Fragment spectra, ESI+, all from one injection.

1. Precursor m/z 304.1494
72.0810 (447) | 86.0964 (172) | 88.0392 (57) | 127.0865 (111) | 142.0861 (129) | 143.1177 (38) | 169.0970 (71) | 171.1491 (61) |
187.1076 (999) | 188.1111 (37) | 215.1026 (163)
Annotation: C12H22N3O6+; most likely C12H21N3O6 as [M+H]+. No structure assigned. Class: Polypeptides. Confidence 0.97. RT = 0.4 min.
Fragment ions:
  215.1026: C9H15N2O4+ loss of C3H7NO2
  187.1076: C8H15N2O3+
  171.1491: C9H19N2O+
  169.0970: C8H13N2O2+
  142.0861: C7H12NO2+
  127.0865: C6H11N2O+
  88.0392: C3H6NO2+
  86.0964: C5H12N+
  72.0810: C4H10N+

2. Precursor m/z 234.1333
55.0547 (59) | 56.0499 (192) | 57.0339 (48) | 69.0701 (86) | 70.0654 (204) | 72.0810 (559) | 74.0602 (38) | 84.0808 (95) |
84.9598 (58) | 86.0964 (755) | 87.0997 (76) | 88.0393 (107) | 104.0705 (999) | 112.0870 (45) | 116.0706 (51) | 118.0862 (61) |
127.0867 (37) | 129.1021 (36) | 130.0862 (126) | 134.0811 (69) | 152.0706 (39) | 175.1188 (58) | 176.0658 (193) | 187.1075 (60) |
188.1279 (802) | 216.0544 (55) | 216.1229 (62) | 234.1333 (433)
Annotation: C10H20NO5+; most likely C10H19NO5 as [M+H]+. No structure assigned. Class: Carboxylic acids and derivatives. Confidence 0.90. RT = 0.4 min.
Fragment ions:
  234.1333: precursor
  216.1229: C10H18NO4+ loss of H2O
  188.1279: C9H18NO3+ loss of CH2O2
  134.0811: C5H12NO3+
  130.0862: C6H12NO2+
  118.0862: C5H12NO2+
  116.0706: C5H10NO2+
  104.0705: C4H10NO2+
  88.0393: C3H6NO2+
  86.0964: C5H12N+
  84.0808: C5H10N+
  72.0810: C4H10N+
  70.0654: C4H8N+
  69.0701: C5H9+
  57.0339: C3H5O+
  56.0499: C3H6N+
  55.0547: C4H7+
Possible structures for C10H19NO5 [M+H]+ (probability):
  0.46 CC(C)CC(NC(C(=O)O)C(C)O)C(=O)O
  0.54 something else

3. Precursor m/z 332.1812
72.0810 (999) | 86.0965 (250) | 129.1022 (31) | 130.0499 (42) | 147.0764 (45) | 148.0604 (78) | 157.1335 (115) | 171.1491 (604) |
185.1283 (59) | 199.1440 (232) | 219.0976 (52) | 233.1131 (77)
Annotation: C14H26N3O6+; most likely C14H25N3O6 as [M+H]+. No structure assigned. Confidence 0.98. RT = 0.4 min.
Fragment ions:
  233.1131: C9H17N2O5+ loss of C5H9NO
  219.0976: C8H15N2O5+
  199.1440: C10H19N2O2+
  185.1283: C9H17N2O2+
  171.1491: C9H19N2O+
  157.1335: C8H17N2O+
  148.0604: C5H10NO4+
  147.0764: C5H11N2O3+
  130.0499: C5H8NO3+
  86.0965: C5H12N+
  72.0810: C4H10N+
Possible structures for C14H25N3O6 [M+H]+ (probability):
  0.16 Val-Val-Asp, CC(C)C(N)C(=O)NC(C(=O)NC(CC(=O)O)C(=O)O)C(C)C
  0.84 something else

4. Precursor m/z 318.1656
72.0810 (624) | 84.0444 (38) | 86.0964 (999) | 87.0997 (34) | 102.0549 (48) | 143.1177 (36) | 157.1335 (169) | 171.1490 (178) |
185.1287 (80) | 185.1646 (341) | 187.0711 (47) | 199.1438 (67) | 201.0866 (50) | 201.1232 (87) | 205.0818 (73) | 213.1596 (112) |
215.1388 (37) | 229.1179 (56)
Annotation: C13H24N3O6+; most likely C13H23N3O6 as [M+H]+. No structure assigned. Confidence 0.98. RT = 0.4 min.
Fragment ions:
  229.1179: C10H17N2O4+ loss of C3H7NO2
  213.1596: C11H21N2O2+
  205.0818: C7H13N2O5+
  201.1232: C9H17N2O3+
  201.0866: C8H13N2O4+
  199.1438: C10H19N2O2+
  187.0711: C7H11N2O4+
  185.1646: C10H21N2O+
  185.1287: C9H17N2O2+
  171.1490: C9H19N2O+
  157.1335: C8H17N2O+
  102.0549: C4H8NO2+
  86.0964: C5H12N+
  72.0810: C4H10N+
Possible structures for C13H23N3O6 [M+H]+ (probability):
  0.09 Ala-Val-Glu, CC(N)C(=O)NC(C(=O)NC(CCC(=O)O)C(=O)O)C(C)C
  0.07 Val-Ala-Glu, CC(NC(=O)C(N)C(C)C)C(=O)NC(CCC(=O)O)C(=O)O
  0.03 Gly-Ile-Glu, CCC(C)C(NC(=O)CN)C(=O)NC(CCC(=O)O)C(=O)O
  0.81 something else

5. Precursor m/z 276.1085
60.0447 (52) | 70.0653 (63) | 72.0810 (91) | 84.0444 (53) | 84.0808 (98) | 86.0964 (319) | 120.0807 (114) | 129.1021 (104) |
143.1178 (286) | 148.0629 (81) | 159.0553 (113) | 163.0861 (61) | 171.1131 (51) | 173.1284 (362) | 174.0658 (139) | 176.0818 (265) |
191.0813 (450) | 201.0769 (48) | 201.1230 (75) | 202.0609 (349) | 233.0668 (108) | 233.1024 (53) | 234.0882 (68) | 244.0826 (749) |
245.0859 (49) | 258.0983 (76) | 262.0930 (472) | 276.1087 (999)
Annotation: C12H14N5O3+; most likely C12H13N5O3 as [M+H]+. No structure assigned. Confidence 0.92. RT = 0.4 min.
Fragment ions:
  276.1087: precursor
  262.0930: C11H12N5O3+ loss of CH2
  258.0983: C12H12N5O2+ loss of H2O
  244.0826: C11H10N5O2+ loss of CH4O
  234.0882: C11H12N3O3+ loss of CH2N2
  233.1024: C11H13N4O2+ loss of HNCO
  233.0668: C10H9N4O3+ loss of C2H5N
  202.0609: C10H8N3O2+ loss of C2H6N2O
  201.0769: C10H9N4O+ loss of C2H5NO2
  191.0813: C10H11N2O2+ loss of C2H3N3O
  176.0818: C9H10N3O+
  174.0658: C9H8N3O+
  163.0861: C9H11N2O+
  159.0553: C9H7N2O+
  148.0629: C8H8N2O+•
  120.0807: C8H10N+
  84.0808: C5H10N+
  84.0444: C4H6NO+
  72.0810: C4H10N+
  70.0653: C4H8N+
  60.0447: C2H6NO+

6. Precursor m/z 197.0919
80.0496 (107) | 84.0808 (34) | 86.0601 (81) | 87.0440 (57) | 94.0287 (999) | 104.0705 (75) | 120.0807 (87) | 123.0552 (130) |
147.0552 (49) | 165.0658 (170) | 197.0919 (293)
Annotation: Composition C9H13N2O3+; not identified further. Confidence 0.99. RT = 0.5 min.
Fragment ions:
  197.0919: precursor
  165.0658: C8H9N2O2+ loss of CH4O
  147.0552: C8H7N2O+ loss of CH6O2
  123.0552: C6H7N2O+ loss of C3H6O2
  120.0807: C8H10N+ loss of CH3NO3
  104.0705: C4H10NO2+ loss of C5H3NO
  94.0287: C5H4NO+
  87.0440: C4H7O2+
  86.0601: C4H8NO+
  80.0496: C5H6N+

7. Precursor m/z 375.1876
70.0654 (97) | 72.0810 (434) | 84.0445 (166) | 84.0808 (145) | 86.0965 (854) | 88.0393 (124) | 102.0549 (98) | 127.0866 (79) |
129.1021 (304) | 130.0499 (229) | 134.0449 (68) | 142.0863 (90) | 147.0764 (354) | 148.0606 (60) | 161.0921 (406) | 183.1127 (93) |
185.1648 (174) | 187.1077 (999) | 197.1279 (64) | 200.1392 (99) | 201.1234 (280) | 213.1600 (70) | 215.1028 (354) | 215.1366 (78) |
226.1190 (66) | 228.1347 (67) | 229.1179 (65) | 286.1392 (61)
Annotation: C15H27N4O7+; most likely C15H26N4O7 as [M+H]+. No structure assigned. Confidence 0.92. RT = 0.5 min.
Fragment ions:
  286.1392: C12H20N3O5+ loss of C3H7NO2
  229.1179: C10H17N2O4+
  228.1347: C10H18N3O3+
  226.1190: C10H16N3O3+
  215.1028: C9H15N2O4+
  213.1600: C11H21N2O2+
  201.1234: C9H17N2O3+
  200.1392: C9H18N3O2+
  197.1279: C10H17N2O2+
  187.1077: C8H15N2O3+
  185.1648: C10H21N2O+
  183.1127: C9H15N2O2+
  161.0921: C6H13N2O3+
  148.0606: C5H10NO4+
  147.0764: C5H11N2O3+
  142.0863: C7H12NO2+
  134.0449: C4H8NO4+
  130.0499: C5H8NO3+
  129.1021: C6H13N2O+
  127.0866: C6H11N2O+
  102.0549: C4H8NO2+
  88.0393: C3H6NO2+
  86.0965: C5H12N+
  84.0808: C5H10N+
  84.0445: C4H6NO+
  72.0810: C4H10N+
  70.0654: C4H8N+

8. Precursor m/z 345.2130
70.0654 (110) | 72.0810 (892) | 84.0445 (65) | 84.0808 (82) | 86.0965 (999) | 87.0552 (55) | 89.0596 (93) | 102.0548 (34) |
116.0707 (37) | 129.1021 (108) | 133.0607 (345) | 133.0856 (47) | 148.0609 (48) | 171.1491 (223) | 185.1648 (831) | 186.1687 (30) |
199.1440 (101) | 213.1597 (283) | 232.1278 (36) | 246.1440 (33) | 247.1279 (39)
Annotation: C15H29N4O5+; most likely C15H28N4O5 as [M+H]+. No structure assigned. Class: Polypeptides. Confidence 0.97. RT = 0.5 min.
Fragment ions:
  213.1597: C11H21N2O2+
  199.1440: C10H19N2O2+
  185.1648: C10H21N2O+
  171.1491: C9H19N2O+
  148.0609: C5H10NO4+
  133.0856: C6H13O3+
  133.0607: C4H9N2O3+
  129.1021: C6H13N2O+
  89.0596: C4H9O2+
  87.0552: C3H7N2O+
  86.0965: C5H12N+
  84.0808: C5H10N+
  84.0445: C4H6NO+
  72.0810: C4H10N+
  70.0654: C4H8N+
Possible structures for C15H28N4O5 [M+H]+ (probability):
  0.21 Val-Leu-Asn, CC(C)CC(NC(=O)C(N)C(C)C)C(=O)NC(CC(N)=O)C(=O)O
  0.08 Val-Ile-Asn, CCC(C)C(NC(=O)C(N)C(C)C)C(=O)NC(CC(N)=O)C(=O)O
  0.71 something else

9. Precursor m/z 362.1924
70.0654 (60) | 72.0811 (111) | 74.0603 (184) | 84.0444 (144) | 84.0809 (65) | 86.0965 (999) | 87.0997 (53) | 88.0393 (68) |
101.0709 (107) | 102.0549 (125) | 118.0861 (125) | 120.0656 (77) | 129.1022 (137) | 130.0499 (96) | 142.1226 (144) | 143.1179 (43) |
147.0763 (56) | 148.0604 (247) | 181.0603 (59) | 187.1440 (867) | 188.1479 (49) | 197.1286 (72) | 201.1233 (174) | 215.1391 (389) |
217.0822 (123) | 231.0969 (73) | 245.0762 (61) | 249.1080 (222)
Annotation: C15H28N3O7+; most likely C15H27N3O7 as [M+H]+. No structure assigned. Class: Polypeptides. Confidence 0.99. RT = 0.5 min.
Fragment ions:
  249.1080: C9H17N2O6+
  245.0762: C9H13N2O6+
  231.0969: C9H15N2O5+
  217.0822: C8H13N2O5+
  215.1391: C10H19N2O3+
  201.1233: C9H17N2O3+
  197.1286: C10H17N2O2+
  187.1440: C9H19N2O2+
  181.0603: C8H9N2O3+
  148.0604: C5H10NO4+
  147.0763: C5H11N2O3+
  143.1179: C7H15N2O+
  142.1226: C8H16NO+
  130.0499: C5H8NO3+
  129.1022: C6H13N2O+
  120.0656: C4H10NO3+
  118.0861: C5H12NO2+
  102.0549: C4H8NO2+
  101.0709: C4H9N2O+
  88.0393: C3H6NO2+
  86.0965: C5H12N+
  84.0809: C5H10N+
  84.0444: C4H6NO+
  74.0603: C3H8NO+
  72.0811: C4H10N+
  70.0654: C4H8N+
Possible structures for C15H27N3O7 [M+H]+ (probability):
  0.12 Leu-Thr-Glu, CC(C)CC(N)C(=O)NC(C(=O)NC(CCC(=O)O)C(=O)O)C(C)O
  0.09 Ile-Thr-Glu, CCC(C)C(N)C(=O)NC(C(=O)NC(CCC(=O)O)C(=O)O)C(C)O
  0.79 something else

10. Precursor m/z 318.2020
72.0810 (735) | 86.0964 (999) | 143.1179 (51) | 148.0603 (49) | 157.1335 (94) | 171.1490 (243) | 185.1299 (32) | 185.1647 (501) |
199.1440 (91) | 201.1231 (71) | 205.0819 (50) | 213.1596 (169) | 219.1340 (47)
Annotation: C14H28N3O5+; most likely C14H27N3O5 as [M+H]+. No structure assigned. Class: Polypeptides. Confidence 0.98. RT = 0.5 min.
Fragment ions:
  219.1340: C9H19N2O4+ loss of C5H9NO
  213.1596: C11H21N2O2+
  205.0819: C7H13N2O5+
  201.1231: C9H17N2O3+
  199.1440: C10H19N2O2+
  185.1647: C10H21N2O+
  171.1490: C9H19N2O+
  157.1335: C8H17N2O+
  148.0603: C5H10NO4+
  143.1179: C7H15N2O+
  86.0964: C5H12N+
  72.0810: C4H10N+

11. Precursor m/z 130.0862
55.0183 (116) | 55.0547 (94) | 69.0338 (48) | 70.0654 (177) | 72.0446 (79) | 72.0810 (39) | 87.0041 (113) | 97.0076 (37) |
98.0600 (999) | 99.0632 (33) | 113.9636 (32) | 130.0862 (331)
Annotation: C6H12NO2+; most likely C6H11NO2 as [M+H]+. No structure assigned. Confidence 0.96. RT = 0.5 min.
Fragment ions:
  130.0862: precursor
  98.0600: C5H8NO+ loss of CH4O
  72.0446: C3H6NO+ loss of C3H6O
  70.0654: C4H8N+ loss of C2H4O2
  69.0338: C4H5O+ loss of C2H7NO
  55.0547: C4H7+ loss of C2H5NO2
  55.0183: C3H3O+ loss of C3H9NO

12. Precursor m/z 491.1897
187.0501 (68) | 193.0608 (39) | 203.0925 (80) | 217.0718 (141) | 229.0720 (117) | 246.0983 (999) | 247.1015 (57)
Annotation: Composition C22H23N10O4+; not identified further. Confidence 0.98. RT = 0.5 min.
Fragment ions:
  246.0983: C11H12N5O2+
  229.0720: C11H9N4O2+
  217.0718: C10H9N4O2+
  203.0925: C10H11N4O+
  187.0501: C10H7N2O2+

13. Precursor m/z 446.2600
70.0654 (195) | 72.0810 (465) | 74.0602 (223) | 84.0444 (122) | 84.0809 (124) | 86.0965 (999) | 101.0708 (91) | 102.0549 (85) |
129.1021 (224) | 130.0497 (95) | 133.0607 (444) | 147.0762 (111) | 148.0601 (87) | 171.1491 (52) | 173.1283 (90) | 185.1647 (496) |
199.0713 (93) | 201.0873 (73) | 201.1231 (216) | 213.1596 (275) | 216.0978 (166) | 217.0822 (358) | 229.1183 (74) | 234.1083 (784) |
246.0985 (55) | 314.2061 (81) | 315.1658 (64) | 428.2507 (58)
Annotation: C19H36N5O7+; most likely C19H35N5O7 as [M+H]+. No structure assigned. Confidence 0.98. RT = 0.5 min.
Fragment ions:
  428.2507: C19H34N5O6+ loss of H2O
  315.1658: C13H23N4O5+
  314.2061: C15H28N3O4+
  234.1083: C8H16N3O5+
  229.1183: C10H17N2O4+
  217.0822: C8H13N2O5+
  216.0978: C8H14N3O4+
  213.1596: C11H21N2O2+
  201.1231: C9H17N2O3+
  201.0873: C8H13N2O4+
  199.0713: C8H11N2O4+
  185.1647: C10H21N2O+
  173.1283: C8H17N2O2+
  171.1491: C9H19N2O+
  148.0601: C5H10NO4+
  147.0762: C5H11N2O3+
  133.0607: C4H9N2O3+
  130.0497: C5H8NO3+
  129.1021: C6H13N2O+
  102.0549: C4H8NO2+
  101.0708: C4H9N2O+
  86.0965: C5H12N+
  84.0809: C5H10N+
  84.0444: C4H6NO+
  74.0602: C3H8NO+
  72.0810: C4H10N+
  70.0654: C4H8N+

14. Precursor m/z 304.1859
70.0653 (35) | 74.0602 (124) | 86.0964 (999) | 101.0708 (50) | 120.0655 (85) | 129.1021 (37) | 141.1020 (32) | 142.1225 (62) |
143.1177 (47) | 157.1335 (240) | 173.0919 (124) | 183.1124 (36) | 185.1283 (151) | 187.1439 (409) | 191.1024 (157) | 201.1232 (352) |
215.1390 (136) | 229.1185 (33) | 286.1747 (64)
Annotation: C13H26N3O5+; most likely C13H25N3O5 as [M+H]+. No structure assigned. Class: Polypeptides. Confidence 0.97. RT = 0.5 min.
Fragment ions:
  286.1747: C13H24N3O4+ loss of H2O
  215.1390: C10H19N2O3+ loss of C3H7NO2
  201.1232: C9H17N2O3+
  191.1024: C7H15N2O4+
  187.1439: C9H19N2O2+
  185.1283: C9H17N2O2+
  173.0919: C7H13N2O3+
  157.1335: C8H17N2O+
  143.1177: C7H15N2O+
  142.1225: C8H16NO+
  120.0655: C4H10NO3+
  101.0708: C4H9N2O+
  86.0964: C5H12N+
  74.0602: C3H8NO+
Possible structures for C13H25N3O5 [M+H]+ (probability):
  0.11 Leu-Ala-Thr, CC(C)CC(N)C(=O)NC(C)C(=O)NC(C(=O)O)C(C)O
  0.89 something else

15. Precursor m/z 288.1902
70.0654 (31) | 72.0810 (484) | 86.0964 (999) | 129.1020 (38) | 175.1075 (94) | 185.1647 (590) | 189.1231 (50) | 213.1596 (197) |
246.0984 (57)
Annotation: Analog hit: Leucylvaline | CC(C)CC(N)C(=O)NC(C(=O)O)C(C)C | [M+H]+ | delta +57.0215 | +C2H3NO. Ion C13H26N3O4+, neutral C13H25N3O4. The scaffold is a hypothesis. RT = 0.5 min.
Fragment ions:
  189.1231: C8H17N2O3+ loss of C5H9NO
  185.1647: C10H21N2O+
  175.1075: C7H15N2O3+
  129.1020: C6H13N2O+
  86.0964: C5H12N+
  72.0810: C4H10N+
  70.0654: C4H8N+

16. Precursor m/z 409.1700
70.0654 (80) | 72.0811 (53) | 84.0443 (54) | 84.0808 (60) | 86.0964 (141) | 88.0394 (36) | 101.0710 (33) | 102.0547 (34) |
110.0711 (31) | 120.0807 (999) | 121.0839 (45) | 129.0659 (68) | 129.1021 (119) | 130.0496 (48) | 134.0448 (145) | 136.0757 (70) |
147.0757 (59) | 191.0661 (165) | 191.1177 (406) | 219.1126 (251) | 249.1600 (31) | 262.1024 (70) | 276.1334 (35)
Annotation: C18H25N4O7+; most likely C18H24N4O7 as [M+H]+. No structure assigned. Class: Polypeptides. Confidence 0.98. RT = 0.6 min.
Fragment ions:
  262.1024: C9H16N3O6+
  219.1126: C12H15N2O2+
  191.1177: C11H15N2O+
  191.0661: C6H11N2O5+
  147.0757: C5H11N2O3+
  136.0757: C8H10NO+
  134.0448: C4H8NO4+
  130.0496: C5H8NO3+
  129.1021: C6H13N2O+
  129.0659: C5H9N2O2+
  120.0807: C8H10N+
  86.0964: C5H12N+
  84.0808: C5H10N+
  84.0443: C4H6NO+
  72.0811: C4H10N+
  70.0654: C4H8N+
Possible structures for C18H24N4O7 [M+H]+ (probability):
  0.22 CC(NC(=O)C(N)Cc1ccccc1)C(=O)NCC(=O)NC(CC(=O)O)C(=O)O (in silico)
  0.78 something else

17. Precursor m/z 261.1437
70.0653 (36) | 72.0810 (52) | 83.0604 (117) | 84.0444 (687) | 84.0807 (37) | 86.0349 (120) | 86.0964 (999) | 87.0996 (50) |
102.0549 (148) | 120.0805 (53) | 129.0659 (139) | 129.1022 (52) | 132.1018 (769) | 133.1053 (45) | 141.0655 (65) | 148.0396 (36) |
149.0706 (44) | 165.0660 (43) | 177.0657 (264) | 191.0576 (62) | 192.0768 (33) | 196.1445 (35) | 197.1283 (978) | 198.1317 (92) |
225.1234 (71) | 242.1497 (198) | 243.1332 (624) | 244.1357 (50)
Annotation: C11H21N2O5+; most likely C11H20N2O5 as [M+H]+. No structure assigned. Class: Carboxylic acids and derivatives. Confidence 0.97. RT = 0.6 min.
Fragment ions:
  243.1332: C11H19N2O4+ loss of H2O
  225.1234: C11H17N2O3+ loss of 2 H2O
  197.1283: C10H17N2O2+ loss of CH2O2 + H2O
  177.0657: C9H9N2O2+ loss of C2H12O3
  165.0660: C8H9N2O2+ loss of C3H12O3
  149.0706: C8H9N2O+
  141.0655: C6H9N2O2+
  132.1018: C6H14NO2+
  129.1022: C6H13N2O+
  129.0659: C5H9N2O2+
  120.0805: C8H10N+
  102.0549: C4H8NO2+
  86.0964: C5H12N+
  84.0444: C4H6NO+
  83.0604: C4H7N2+
  72.0810: C4H10N+
Possible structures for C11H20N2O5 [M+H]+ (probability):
  0.43 glutamylisoleucine, CCC(C)C(NC(=O)C(N)CCC(=O)O)C(=O)O
  0.03 Glu-Leu, CC(C)CC(NC(=O)C(N)CCC(=O)O)C(=O)O
  0.03 gamma-Glu-Ile, CCC(C)C(NC(=O)CCC(N)C(=O)O)C(=O)O
  0.51 something else

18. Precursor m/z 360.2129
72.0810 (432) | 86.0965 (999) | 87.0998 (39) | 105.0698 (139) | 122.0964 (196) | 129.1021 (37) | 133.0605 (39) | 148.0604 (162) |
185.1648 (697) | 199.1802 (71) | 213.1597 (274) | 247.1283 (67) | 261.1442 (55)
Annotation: C16H30N3O6+; most likely C16H29N3O6 as [M+H]+. No structure assigned. Class: Polypeptides. Confidence 0.96. RT = 0.7 min.
Fragment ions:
  261.1442: C11H21N2O5+ loss of C5H9NO
  247.1283: C10H19N2O5+
  213.1597: C11H21N2O2+
  199.1802: C11H23N2O+
  185.1648: C10H21N2O+
  148.0604: C5H10NO4+
  122.0964: C8H12N+
  105.0698: C8H9+
  86.0965: C5H12N+
  72.0810: C4H10N+
Possible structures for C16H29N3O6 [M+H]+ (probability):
  0.48 Ile-Val-Glu, CCC(C)C(N)C(=O)NC(C(=O)NC(CCC(=O)O)C(=O)O)C(C)C
  0.06 Leu-Val-Glu, CC(C)CC(N)C(=O)NC(C(=O)NC(CCC(=O)O)C(=O)O)C(C)C
  0.04 Val-Ile-Glu, CCC(C)C(NC(=O)C(N)C(C)C)C(=O)NC(CCC(=O)O)C(=O)O
  0.42 something else

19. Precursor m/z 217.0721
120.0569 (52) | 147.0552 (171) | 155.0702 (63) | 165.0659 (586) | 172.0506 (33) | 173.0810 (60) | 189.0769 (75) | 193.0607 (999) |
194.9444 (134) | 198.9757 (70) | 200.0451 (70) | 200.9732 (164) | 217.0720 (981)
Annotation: No annotation. RT = 0.7 min

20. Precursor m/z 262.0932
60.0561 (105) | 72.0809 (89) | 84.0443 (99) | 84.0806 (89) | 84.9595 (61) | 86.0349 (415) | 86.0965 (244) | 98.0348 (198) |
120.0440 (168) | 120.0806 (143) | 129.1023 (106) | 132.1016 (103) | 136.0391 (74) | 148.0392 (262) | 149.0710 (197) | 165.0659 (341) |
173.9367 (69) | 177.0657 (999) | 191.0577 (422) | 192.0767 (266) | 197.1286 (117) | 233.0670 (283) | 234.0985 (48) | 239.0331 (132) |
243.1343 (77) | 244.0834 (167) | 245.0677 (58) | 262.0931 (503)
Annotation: C11H12N5O3+; most likely C11H11N5O3 as [M+H]+. No structure assigned. Confidence 0.85. RT = 0.7 min.
Fragment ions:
  262.0931: precursor
  245.0677: C11H9N4O3+ loss of NH3
  244.0834: C11H10N5O2+ loss of H2O
  234.0985: C10H12N5O2+ loss of CO
  233.0670: C10H9N4O3+ loss of CH3N
  192.0767: C9H10N3O2+ loss of C2H2N2O
  177.0657: C9H9N2O2+ loss of C2H3N3O
  165.0659: C8H9N2O2+ loss of C3H3N3O
  149.0710: C8H9N2O+
  148.0392: C8H6NO2+
  136.0391: C7H6NO2+
  120.0806: C8H10N+
  120.0440: C7H6NO+
  98.0348: C3H4N3O+
  84.0443: C4H6NO+

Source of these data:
Source given for the study: environmental samples
MS platform: Q Exactive
Preparation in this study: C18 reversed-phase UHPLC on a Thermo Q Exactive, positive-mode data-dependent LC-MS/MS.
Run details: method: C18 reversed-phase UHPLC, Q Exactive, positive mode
Title: EMP 500 Metabolomics
MassIVE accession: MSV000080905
